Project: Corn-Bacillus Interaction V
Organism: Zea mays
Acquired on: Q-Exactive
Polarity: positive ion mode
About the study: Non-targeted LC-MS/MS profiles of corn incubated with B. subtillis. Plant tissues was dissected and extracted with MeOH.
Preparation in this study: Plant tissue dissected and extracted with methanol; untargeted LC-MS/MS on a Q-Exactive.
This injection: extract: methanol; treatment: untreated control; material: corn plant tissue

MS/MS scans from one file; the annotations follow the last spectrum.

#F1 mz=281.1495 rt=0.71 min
107.0491	16	C7H7O+ loss of C7H14N2O3
133.0649	13	C9H9O+ loss of C5H12N2O3
134.0600	80	C8H8NO+ loss of C6H13NO3
135.0635	7
148.0758	10	C9H10NO+ loss of C5H11NO3
176.0707	30	C10H10NO2+ loss of C4H11NO2
235.1442	234	C13H19N2O2+ loss of CH2O2
236.1474	40
281.1492	999	precursor
#F2 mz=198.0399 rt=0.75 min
81.0337	117	C5H5O+ loss of C3H3NO4
96.0444	286	C5H6NO+ loss of C3H2O4
97.0478	24
100.0756	29
108.0443	73	C6H6NO+ loss of C2H2O4
109.0285	66	C6H5O2+ loss of C2H3NO3
124.0394	96	C6H6NO2+ loss of C2H2O3
125.0025	34
127.0389	21
128.9507	87
135.0315	28
135.9455	34
140.0706	67
146.9613	65
152.0343	586	C7H6NO3+ loss of CH2O2
153.0377	50
153.9561	21
158.9616	36
174.9853	22
180.0291	999	C8H6NO4+ loss of H2O
181.0326	108
#F3 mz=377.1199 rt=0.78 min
85.0286	53	C4H5O2+
96.0445	33
109.0285	21
124.0394	20	C6H6NO2+
140.0345	21
140.0684	53
152.0343	481	C7H6NO3+
153.0378	44
180.0292	999	C8H6NO4+ loss of C6H15NO6
181.0327	105
198.0397	321	C8H8NO5+ loss of C6H13NO5
199.0432	41
#F4 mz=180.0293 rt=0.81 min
81.0337	171	C5H5O+ loss of C3HNO3
82.0288	14
96.0444	573	C5H6NO+ loss of C3O3
97.0477	42
106.0288	17
108.0444	42	C6H6NO+ loss of C2O3
109.0285	34	C6H5O2+ loss of C2HNO2
111.9683	20
124.0394	73	C6H6NO2+ loss of C2O2
135.0315	80	C7H5NO2+•
136.0396	78	C7H6NO2+ loss of CO2
139.9821	23
151.0265	12
152.0343	359	C7H6NO3+ loss of CO
153.0379	33
163.0389	16
164.0342	100
165.0422	21
180.0292	999	precursor
#F5 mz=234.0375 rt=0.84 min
84.0817	49
84.9598	211
98.0611	28
102.0925	40
102.9714	39
116.0720	81
130.0864	131
161.0211	999	C7H6NaO3+ loss of C2H3NO2
162.0245	96
164.0186	97
166.0523	60
179.1066	56
210.9539	42
234.0376	71	precursor
#F6 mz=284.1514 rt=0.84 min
84.0815	46	C5H10N+
105.0699	395	C8H9+ loss of C6H13NO5
106.0740	41
122.0973	39
134.0967	143	C9H12N+ loss of C5H10O5
179.1206	43
222.1632	42
239.1525	46
248.1284	214	C14H18NO3+ loss of 2 H2O
249.1362	58
266.1122	53
266.1384	999	C14H20NO4+ loss of H2O
267.1415	211
#F7 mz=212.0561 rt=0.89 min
84.9607	33
88.0758	81
95.0491	65	C6H7O+ loss of C3H3NO4
97.0290	23
98.9765	45
110.0601	622	C6H8NO+ loss of C3H2O4
111.0453	25
111.0636	48
116.9874	28
122.0600	87	C7H8NO+ loss of C2H2O4
123.0441	62	C7H7O2+ loss of C2H3NO3
136.0396	47	C7H6NO2+ loss of C2H4O3
138.0550	999	C7H8NO2+ loss of C2H2O3
139.0391	84	C7H7O3+ loss of C2H3NO2
139.0584	111
151.0284	36
158.9966	49
164.0343	138	C8H6NO3+ loss of CH4O2
166.0500	930	C8H8NO3+ loss of CH2O2
167.0534	99
172.9541	23
177.0096	33
#F8 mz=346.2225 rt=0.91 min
81.0709	53	C6H9+
84.0816	57	C5H10N+
102.0914	999	C5H12NO+
103.0958	49
123.1168	206	C9H15+
128.1083	26
145.0514	52
168.0294	127	C7H6NO4+ loss of C10H26O2
346.2226	454	precursor
#F9 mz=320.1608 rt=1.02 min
82.0654	393	C5H8N+
84.0810	579	C5H10N+
85.0846	22
94.0662	76
96.0817	45	C6H10N+
108.0823	38
113.0711	63	C5H9N2O+
120.0809	233	C8H10N+
121.0852	29
137.1075	235	C8H13N2+ loss of C8H9NO4
155.1180	380	C8H15N2O+ loss of C8H7NO3
156.1231	38
182.1071	35
182.1290	999	C9H16N3O+ loss of C7H6O3
183.1326	107
256.9124	41
261.0907	45
320.1599	183	precursor
#F10 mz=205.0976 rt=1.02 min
118.0652	90	C8H8N+ loss of C3H5NO2
132.0809	49	C9H10N+ loss of C2H3NO2
144.0810	131	C10H10N+ loss of CH3NO2
146.0602	771	C9H8NO+ loss of C2H5NO
147.0636	93
159.0919	81	C10H11N2+ loss of CH2O2
166.0501	31
170.0602	42	C11H8NO+ loss of H2O + NH3
188.0708	999	C11H10NO2+ loss of NH3
189.0741	163
#F11 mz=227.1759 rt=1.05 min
86.0965	22
114.0915	999	C6H12NO+ loss of C6H11NO
115.0949	81
116.0707	38
135.0441	21
143.0016	29
161.0122	26
163.0391	151
163.9405	20
185.0118	28
#F12 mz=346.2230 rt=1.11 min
81.0700	51	C6H9+
84.0810	45	C5H10N+
102.0914	999	C5H12NO+
103.0947	59
123.1169	176	C9H15+
124.1202	20
128.1069	35
145.0496	52	C6H9O4+
346.2227	482	precursor
#F13 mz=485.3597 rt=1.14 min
84.0818	88	C5H10N+
102.0914	820	C5H12NO+
103.0542	22
103.0955	40
128.1086	79
140.0695	25
184.1699	449	C11H22NO+
202.1104	118	C12H14N2O+•
302.1991	48
385.2753	74	C25H37O3+ loss of CH12N2O3
485.3587	999	precursor
#F14 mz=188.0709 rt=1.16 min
81.0709	26
83.0862	34
84.0452	39
84.0818	25
84.9561	33
84.9599	150
85.0290	42	C4H5O2+ loss of C7H5N
86.0611	90
86.0972	23
87.0451	41
88.0216	226
88.9536	124
101.0239	34
114.9723	125
115.0403	92
115.9707	26
117.0712	27
118.0653	224	C8H8N+ loss of C3H2O2
121.9677	80
123.9465	41
125.0969	28
129.0197	24
129.0563	27
137.9889	113
138.9876	81
142.1598	29
144.0811	184	C10H10N+ loss of CO2
146.0602	999	C9H8NO+ loss of C2H2O
147.0656	135
157.0157	24
162.0573	26
164.9859	127
165.9844	237
166.9845	114
170.0623	99
188.0734	330
#F15 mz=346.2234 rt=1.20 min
81.0701	56	C6H9+
84.0809	47	C5H10N+
102.0914	999	C5H12NO+
103.0948	61
123.1169	182	C9H15+
128.1069	44	C7H14NO+
145.0497	53	C6H9O4+
184.1698	23
346.2228	450	precursor
#F16 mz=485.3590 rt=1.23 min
84.0818	74	C5H10N+
85.0655	19
102.0914	937	C5H12NO+
103.0950	24
123.1184	65
128.1080	34
140.0692	28
162.0777	29
184.1696	593	C11H22NO+
185.1749	29
202.1078	121	C9H16NO4+
234.9934	21
302.1953	148	C15H28NO5+ loss of C11H21NO
385.2711	131	C20H37N2O5+ loss of C6H12O
485.3590	999	precursor
#F17 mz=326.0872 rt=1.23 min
85.0293	145	C4H5O2+
97.0293	37
136.0411	122
145.0510	29
164.0344	999	C8H6NO3+ loss of C6H10O5
165.0406	39
180.0679	22
307.7990	26
#F18 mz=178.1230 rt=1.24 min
84.9599	12
88.0216	20
91.0543	159	C7H7+ loss of C4H9NO
92.0576	11
95.0491	22	C6H7O+ loss of C5H9N
96.0446	10
119.0492	467	C8H7O+ loss of C3H9N
120.0525	49
121.0650	14
122.0599	28	C7H8NO+ loss of C4H8
135.0315	19
140.0470	13
150.0551	262
151.0587	38
155.9748	21
162.0547	22
165.0421	26
172.9522	10
178.1227	999	precursor

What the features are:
F1 (281.1495): Tentative composition C14H21N2O4+.
Structure candidates for C14H20N2O4 [M+H]+, most likely first: 0.17 CCC(C)C(N=Cc1c(CO)cnc(C)c1O)C(=O)O; 0.03 Val-Tyr, CC(C)C(N)C(=O)NC(Cc1ccc(O)cc1)C(=O)O; 0.80 something else
F2 (198.0399): Ion formula C8H8NO5+; adduct and structure open.
F3 (377.1199): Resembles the [M+NH4]+ spectrum of HMBOA + O-Hex (COc1ccc2c(c1)OC(OC1OC(CO)C(O)C(O)C1O)C(=O)N2, m/z 375.1398); the precursor differs by +O -CH2. That gives C14H17NO10 ([M+NH4]+). The scaffold is a hypothesis.
F4 (180.0293): Ion formula C8H6NO4+; adduct and structure open.
Structure candidates for C8H5NO4 [M+H]+, most likely first: 0.28 7-hydroxy-4H-1,4-benzoxazine-2,3-dione, O=c1[nH]c2ccc(O)cc2oc1=O; 0.72 something else
F5 (234.0375): Ion C9H9NNaO5+, likely [M+Na]+ of C9H9NO5; structure open. Another ion of the same compound would help confirm this.
F6 (284.1514): Ion C14H22NO5+, likely [M+H]+ of C14H21NO5; structure open.
Structure candidates for C14H21NO5 [M+H]+, most likely first: 0.14 3,4,5,6-tetrahydroxy-2-(2-phenylethylamino)hexanal, O=CC(NCCc1ccccc1)C(O)C(O)C(O)CO; 0.05 OCC1OC(O)(CNCCc2ccccc2)C(O)C1O (in silico); 0.05 OC1COC(O)(CNCCc2ccccc2)C(O)C1O (in silico); 0.03 OCC1(O)OC(CNCCc2ccccc2)C(O)C1O; 0.73 something else
F7 (212.0561): Ion formula C9H10NO5+; adduct and structure open.
F8 (346.2225): Ion C17H32NO6+, likely [M+H]+ of C17H31NO6; structure open.
Structure candidates for C17H31NO6 [M+H]+, most likely first: 0.16 CC1(C)CC(OC(=O)CCC(=O)OCCO)CC(C)(C)N1CCO (in silico); 0.05 CC1(C)CC(OCCOC(=O)CCC(=O)O)CC(C)(C)N1CCO (in silico); 0.79 something else
F9 (320.1608): Level 4: C16H21N3O4 | [M+H]+.
F10 (205.0976): Neutral formula C11H12N2O2 ([M+H]+); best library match Tryptophan, SMILES NC(Cc1c[nH]c2ccccc12)C(=O)O. Ambiguous: O=C(O)CNCc1c[nH]c2ccccc12 fits too.
F11 (227.1759): Ion formula C12H23N2O2+; adduct and structure open.
F12 (346.2230): Ion C17H32NO6+, likely [M+H]+ of C17H31NO6; structure open.
Structure candidates for C17H31NO6 [M+H]+, most likely first: 0.16 CC1(C)CC(OC(=O)CCC(=O)OCCO)CC(C)(C)N1CCO (in silico); 0.05 CC1(C)CC(OCCOC(=O)CCC(=O)O)CC(C)(C)N1CCO (in silico); 0.79 something else
F13 (485.3597): Ion C26H49N2O6+, likely [M+H]+ of C26H48N2O6; structure open.
Structure candidates for C26H48N2O6 [M+H]+, most likely first: 0.49 CC1(C)CC(OC(=O)CCC(=O)OC2CC(C)(C)N(CCO)C(C)(C)C2)CC(C)(C)N1CCO; 0.05 CCON1C(C)(C)CC(OC(=O)CCC(=O)OC2CC(C)(C)N(OCC)C(C)(C)C2)CC1(C)C; 0.46 something else
F14 (188.0709): Ion formula C11H10NO2+; adduct and structure open. May be an in-source fragment.
F15 (346.2234): Ion C17H32NO6+, likely [M+H]+ of C17H31NO6; structure open.
Structure candidates for C17H31NO6 [M+H]+, most likely first: 0.16 CC1(C)CC(OC(=O)CCC(=O)OCCO)CC(C)(C)N1CCO (in silico); 0.05 CC1(C)CC(OCCOC(=O)CCC(=O)O)CC(C)(C)N1CCO (in silico); 0.79 something else
F16 (485.3590): Ion C26H49N2O6+, likely [M+H]+ of C26H48N2O6; structure open.
Structure candidates for C26H48N2O6 [M+H]+, most likely first: 0.49 CC1(C)CC(OC(=O)CCC(=O)OC2CC(C)(C)N(CCO)C(C)(C)C2)CC(C)(C)N1CCO; 0.05 CCON1C(C)(C)CC(OC(=O)CCC(=O)OC2CC(C)(C)N(OCC)C(C)(C)C2)CC1(C)C; 0.46 something else
F17 (326.0872): Ion C14H16NO8+, likely [M+H]+ of C14H15NO8; structure open.
Structure candidates, most likely first: 0.06 DIBOA + O-Hex, O=C1C(OC2OC(CO)C(O)C(O)C2O)Oc2ccccc2N1O as [M+H-H2O]+; 0.04 O=C1Nc2c(OC3OC(CO)C(O)C(O)C3O)cccc2C1=O as [M+H]+ (in silico); 0.03 O=C1Nc2ccc(OC3OC(CO)C(O)C(O)C3O)cc2C1=O as [M+H]+ (in silico); 0.87 something else
F18 (178.1230): Ion formula C11H16NO+; adduct and structure open.
